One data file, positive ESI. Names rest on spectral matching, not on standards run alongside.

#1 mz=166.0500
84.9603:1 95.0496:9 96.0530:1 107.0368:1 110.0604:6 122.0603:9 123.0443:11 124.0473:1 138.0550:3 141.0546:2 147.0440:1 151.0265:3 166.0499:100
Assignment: C8H7NO3, [M+H]+: Coixol or an isomer (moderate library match). COc1ccc2[nH]c(=O)oc2c1. Elutes at 2.2 min.
Peak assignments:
- 166.0499 C8H8NO3+ precursor
- 151.0265 C7H5NO3+•
- 138.0550 C7H8NO2+
- 123.0443 C7H7O2+
- 122.0603 C7H8NO+
- 110.0604 C6H8NO+
- 95.0496 C6H7O+

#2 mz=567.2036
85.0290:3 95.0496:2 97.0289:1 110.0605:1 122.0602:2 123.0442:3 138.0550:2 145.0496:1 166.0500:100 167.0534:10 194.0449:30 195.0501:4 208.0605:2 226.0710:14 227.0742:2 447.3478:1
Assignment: C22H35N2O15+; most likely C22H31NO15 as [M+NH4]+. No structure assigned. Class: Benzoxazines. Elutes at 2.2 min.
Structure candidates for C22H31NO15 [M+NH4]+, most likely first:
- COc1ccc2c(c1)OC(OC1OC(CO)C(O)C(OC3OC(CO)C(O)C(O)C3O)C1O)C(=O)N2OC (in silico) (0.07)
- COc1ccc2c(c1)OC(OC1OC(COC3OC(CO)C(O)C(O)C3O)C(O)C(O)C1O)C(=O)N2OC (in silico) (0.05)
- COc1ccc2c(c1)OC(OC1OC(CO)C(OC3OC(CO)C(O)C(O)C3O)C(O)C1O)C(=O)N2OC (in silico) (0.04)
- none of these (0.84)
Peak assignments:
- 226.0710 C10H12NO5+
- 194.0449 C9H8NO4+
- 166.0500 C8H8NO3+

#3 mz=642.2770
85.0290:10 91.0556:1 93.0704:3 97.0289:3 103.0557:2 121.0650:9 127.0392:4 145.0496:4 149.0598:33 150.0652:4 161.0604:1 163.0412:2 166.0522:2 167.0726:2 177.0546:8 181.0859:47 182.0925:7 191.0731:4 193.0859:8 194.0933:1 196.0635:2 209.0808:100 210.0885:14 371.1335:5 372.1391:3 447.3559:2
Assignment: C30H44NO14+; most likely C30H40O14 as [M+NH4]+. No structure assigned. Elutes at 2.2 min.
Peak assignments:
- 371.1335 C17H23O9+
- 210.0885 C11H14O4+•
- 209.0808 C11H13O4+
- 193.0859 C11H13O3+
- 181.0859 C10H13O3+
- 177.0546 C10H9O3+
- 149.0598 C9H9O2+
- 121.0650 C8H9O+
- 85.0290 C4H5O2+

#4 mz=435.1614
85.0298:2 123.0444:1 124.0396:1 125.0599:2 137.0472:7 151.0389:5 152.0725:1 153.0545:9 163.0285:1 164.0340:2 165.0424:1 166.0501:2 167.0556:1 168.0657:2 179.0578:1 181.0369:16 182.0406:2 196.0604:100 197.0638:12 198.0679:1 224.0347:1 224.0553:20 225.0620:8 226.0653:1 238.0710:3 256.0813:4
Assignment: C17H27N2O11+; most likely C17H23NO11 as [M+NH4]+. No structure assigned. Elutes at 2.2 min.
Structure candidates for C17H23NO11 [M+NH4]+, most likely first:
- HDM2BOA-glucoside, COc1ccc2c(c1OC)OC(OC1OC(CO)C(O)C(O)C1O)C(=O)N2OC (0.48)
- none of these (0.52)
Peak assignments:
- 256.0813 C11H14NO6+
- 224.0553 C10H10NO5+
- 196.0604 C9H10NO4+
- 181.0369 C8H7NO4+•
- 153.0545 C8H9O3+
- 151.0389 C8H7O3+

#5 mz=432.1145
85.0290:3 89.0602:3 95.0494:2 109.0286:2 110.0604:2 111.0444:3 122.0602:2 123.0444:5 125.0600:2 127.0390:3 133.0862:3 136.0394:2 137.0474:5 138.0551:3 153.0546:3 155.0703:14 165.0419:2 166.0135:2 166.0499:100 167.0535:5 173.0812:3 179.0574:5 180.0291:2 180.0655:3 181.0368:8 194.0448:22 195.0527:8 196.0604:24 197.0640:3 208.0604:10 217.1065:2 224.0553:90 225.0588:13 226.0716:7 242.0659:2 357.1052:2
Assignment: C17H22NO12+; most likely C17H21NO12 as [M+H]+. No structure assigned. Elutes at 2.2 min.
Peak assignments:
- 226.0716 C10H12NO5+
- 224.0553 C10H10NO5+
- 208.0604 C10H10NO4+
- 196.0604 C9H10NO4+
- 194.0448 C9H8NO4+
- 166.0499 C8H8NO3+
- 155.0703 C8H11O3+
- 123.0444 C7H7O2+

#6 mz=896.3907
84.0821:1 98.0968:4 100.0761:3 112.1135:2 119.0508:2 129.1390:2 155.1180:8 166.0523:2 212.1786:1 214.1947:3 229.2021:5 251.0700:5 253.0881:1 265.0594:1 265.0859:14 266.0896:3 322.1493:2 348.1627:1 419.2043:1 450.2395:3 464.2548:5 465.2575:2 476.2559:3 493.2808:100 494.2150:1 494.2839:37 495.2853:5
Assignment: Unassigned. Elutes at 2.2 min.

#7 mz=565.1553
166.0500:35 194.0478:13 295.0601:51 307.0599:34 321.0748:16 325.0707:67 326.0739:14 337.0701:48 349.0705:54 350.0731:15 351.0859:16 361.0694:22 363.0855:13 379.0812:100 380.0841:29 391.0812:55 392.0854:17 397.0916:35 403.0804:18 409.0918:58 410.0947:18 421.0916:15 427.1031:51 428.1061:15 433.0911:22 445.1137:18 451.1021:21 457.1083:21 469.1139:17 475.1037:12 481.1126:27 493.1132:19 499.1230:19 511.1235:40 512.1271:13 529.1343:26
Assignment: [M+H]+, C26H28O14, O=c1cc(-c2ccc(O)cc2)oc2c(C3OC(CO)C(O)C(O)C3O)c(O)c(C3OCC(O)C(O)C3O)c(O)c12, Isoschaftoside [level 2]. Elutes at 2.3 min.
Peak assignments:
- 529.1343 C26H25O12+
- 511.1235 C26H23O11+
- 499.1230 C25H23O11+
- 493.1132 C26H21O10+
- 481.1126 C25H21O10+
- 475.1037 C26H19O9+
- 469.1139 C24H21O10+
- 451.1021 C24H19O9+
- 433.0911 C24H17O8+
- 427.1031 C22H19O9+
- 421.0916 C23H17O8+
- 403.0804 C23H15O7+
- 397.0916 C21H17O8+
- 351.0859 C20H15O6+
- 337.0701 C19H13O6+
- 325.0707 C18H13O6+
- 307.0599 C18H11O5+
- 295.0601 C17H11O5+

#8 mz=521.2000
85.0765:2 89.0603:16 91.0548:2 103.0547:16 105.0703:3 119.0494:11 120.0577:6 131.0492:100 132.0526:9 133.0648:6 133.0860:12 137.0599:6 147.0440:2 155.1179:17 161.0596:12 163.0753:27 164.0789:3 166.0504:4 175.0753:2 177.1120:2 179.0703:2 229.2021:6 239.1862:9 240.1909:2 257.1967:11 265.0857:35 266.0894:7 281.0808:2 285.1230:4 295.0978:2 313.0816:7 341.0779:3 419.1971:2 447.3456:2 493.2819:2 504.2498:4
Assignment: Precursor ion composition C26H33O11+; no structure assigned. Elutes at 2.3 min.
Peak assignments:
- 265.0857 C17H13O3+
- 163.0753 C10H11O2+
- 161.0596 C10H9O2+
- 137.0599 C8H9O2+
- 133.0860 C6H13O3+
- 133.0648 C9H9O+
- 131.0492 C9H7O+
- 119.0494 C8H7O+
- 103.0547 C8H7+
- 89.0603 C4H9O2+

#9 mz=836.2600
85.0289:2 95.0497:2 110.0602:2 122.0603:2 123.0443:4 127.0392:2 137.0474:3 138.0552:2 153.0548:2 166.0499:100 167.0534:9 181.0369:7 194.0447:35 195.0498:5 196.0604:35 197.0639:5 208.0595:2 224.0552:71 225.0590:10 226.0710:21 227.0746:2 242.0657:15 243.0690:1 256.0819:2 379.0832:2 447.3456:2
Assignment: Not annotated. Elutes at 2.4 min.

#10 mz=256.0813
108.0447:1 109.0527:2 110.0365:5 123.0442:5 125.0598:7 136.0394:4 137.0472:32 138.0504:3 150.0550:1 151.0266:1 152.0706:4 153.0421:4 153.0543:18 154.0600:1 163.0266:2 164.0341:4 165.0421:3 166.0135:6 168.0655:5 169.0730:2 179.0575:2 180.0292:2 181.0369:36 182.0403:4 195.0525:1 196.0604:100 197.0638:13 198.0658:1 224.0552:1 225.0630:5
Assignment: C11H14NO6+; most likely C11H13NO6 as [M+H]+. No structure assigned. Elutes at 2.4 min.
Peak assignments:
- 196.0604 C9H10NO4+
- 181.0369 C8H7NO4+•
- 168.0655 C8H10NO3+
- 166.0135 C7H4NO4+
- 153.0543 C8H9O3+
- 152.0706 C8H10NO2+
- 137.0472 C7H7NO2+•
- 136.0394 C7H6NO2+
- 125.0598 C7H9O2+
- 123.0442 C7H7O2+

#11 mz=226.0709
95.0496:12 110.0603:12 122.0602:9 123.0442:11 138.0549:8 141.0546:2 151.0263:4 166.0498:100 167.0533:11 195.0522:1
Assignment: The ion is C10H12NO5+. Elutes at 2.4 min.
Peak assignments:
- 166.0498 C8H8NO3+
- 138.0549 C7H8NO2+
- 123.0442 C7H7O2+
- 122.0602 C7H8NO+
- 110.0603 C6H8NO+
- 95.0496 C6H7O+

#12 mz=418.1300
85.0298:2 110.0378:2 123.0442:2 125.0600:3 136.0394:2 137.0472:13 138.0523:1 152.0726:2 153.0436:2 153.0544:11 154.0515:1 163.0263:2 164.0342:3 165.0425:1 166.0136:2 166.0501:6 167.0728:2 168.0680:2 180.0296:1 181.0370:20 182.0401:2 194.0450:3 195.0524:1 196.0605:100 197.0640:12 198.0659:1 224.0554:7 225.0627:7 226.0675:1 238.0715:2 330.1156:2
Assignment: No annotation. Elutes at 2.4 min.

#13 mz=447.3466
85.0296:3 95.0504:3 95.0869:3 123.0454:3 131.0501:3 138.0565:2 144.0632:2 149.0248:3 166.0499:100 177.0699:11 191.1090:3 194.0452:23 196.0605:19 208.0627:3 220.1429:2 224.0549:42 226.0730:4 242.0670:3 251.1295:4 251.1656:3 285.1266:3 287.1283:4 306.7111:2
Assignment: No confident match or formula. Elutes at 2.4 min.

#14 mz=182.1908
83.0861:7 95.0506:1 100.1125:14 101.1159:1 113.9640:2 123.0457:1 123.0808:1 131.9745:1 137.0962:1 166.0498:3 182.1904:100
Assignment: The ion is C12H24N+. Class: Organonitrogen compounds. Elutes at 2.5 min.
Peak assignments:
- 182.1904 C12H24N+ precursor
- 100.1125 C6H14N+
- 83.0861 C6H11+

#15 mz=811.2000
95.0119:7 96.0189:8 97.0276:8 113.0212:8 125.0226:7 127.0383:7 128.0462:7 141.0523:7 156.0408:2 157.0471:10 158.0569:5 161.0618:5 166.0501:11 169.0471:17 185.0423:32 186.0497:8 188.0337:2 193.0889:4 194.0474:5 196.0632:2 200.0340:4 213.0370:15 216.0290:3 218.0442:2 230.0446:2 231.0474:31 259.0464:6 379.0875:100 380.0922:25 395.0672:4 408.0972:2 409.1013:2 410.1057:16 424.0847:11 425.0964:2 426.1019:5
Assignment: No confident match or formula. Elutes at 2.5 min.

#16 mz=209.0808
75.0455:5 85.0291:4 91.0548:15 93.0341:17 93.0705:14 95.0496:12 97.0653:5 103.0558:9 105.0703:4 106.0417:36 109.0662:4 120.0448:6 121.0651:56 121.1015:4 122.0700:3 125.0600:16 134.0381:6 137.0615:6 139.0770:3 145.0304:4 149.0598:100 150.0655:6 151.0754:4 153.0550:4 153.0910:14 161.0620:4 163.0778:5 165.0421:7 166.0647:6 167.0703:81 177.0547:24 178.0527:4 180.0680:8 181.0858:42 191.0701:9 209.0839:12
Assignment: The ion is C11H13O4+. Elutes at 2.5 min.
Peak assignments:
- 191.0701 C11H11O3+
- 181.0858 C10H13O3+
- 177.0547 C10H9O3+
- 167.0703 C9H11O3+
- 153.0910 C9H13O2+
- 153.0550 C8H9O3+
- 151.0754 C9H11O2+
- 149.0598 C9H9O2+
- 125.0600 C7H9O2+
- 121.1015 C9H13+
- 121.0651 C8H9O+
- 106.0417 C7H6O+•
- 97.0653 C6H9O+
- 95.0496 C6H7O+
- 93.0705 C7H9+
- 93.0341 C6H5O+
- 91.0548 C7H7+

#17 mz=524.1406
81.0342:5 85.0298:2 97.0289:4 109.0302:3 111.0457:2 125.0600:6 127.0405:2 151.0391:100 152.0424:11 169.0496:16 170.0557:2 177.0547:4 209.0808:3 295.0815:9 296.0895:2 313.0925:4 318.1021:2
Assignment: The ion is C23H26NO13+. Elutes at 2.5 min.
Peak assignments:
- 313.0925 C14H17O8+
- 295.0815 C14H15O7+
- 177.0547 C10H9O3+
- 169.0496 C8H9O4+
- 151.0391 C8H7O3+
- 125.0600 C7H9O2+
- 81.0342 C5H5O+

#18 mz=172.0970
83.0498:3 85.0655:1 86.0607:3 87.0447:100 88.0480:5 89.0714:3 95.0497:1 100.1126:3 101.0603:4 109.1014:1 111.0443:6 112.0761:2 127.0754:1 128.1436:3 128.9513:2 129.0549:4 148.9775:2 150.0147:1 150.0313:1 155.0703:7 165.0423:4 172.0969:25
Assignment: The ion is C8H14NO3+. Elutes at 2.5 min.
Peak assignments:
- 172.0969 C8H14NO3+ precursor
- 155.0703 C8H11O3+
- 129.0549 C6H9O3+
- 111.0443 C6H7O2+
- 87.0447 C4H7O2+

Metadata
Organism: Zea mays
MS platform: Q-Exactive
Method: Q-Exactive LC-MS/MS
Health: infected
Title: 3D-Maize I
Repository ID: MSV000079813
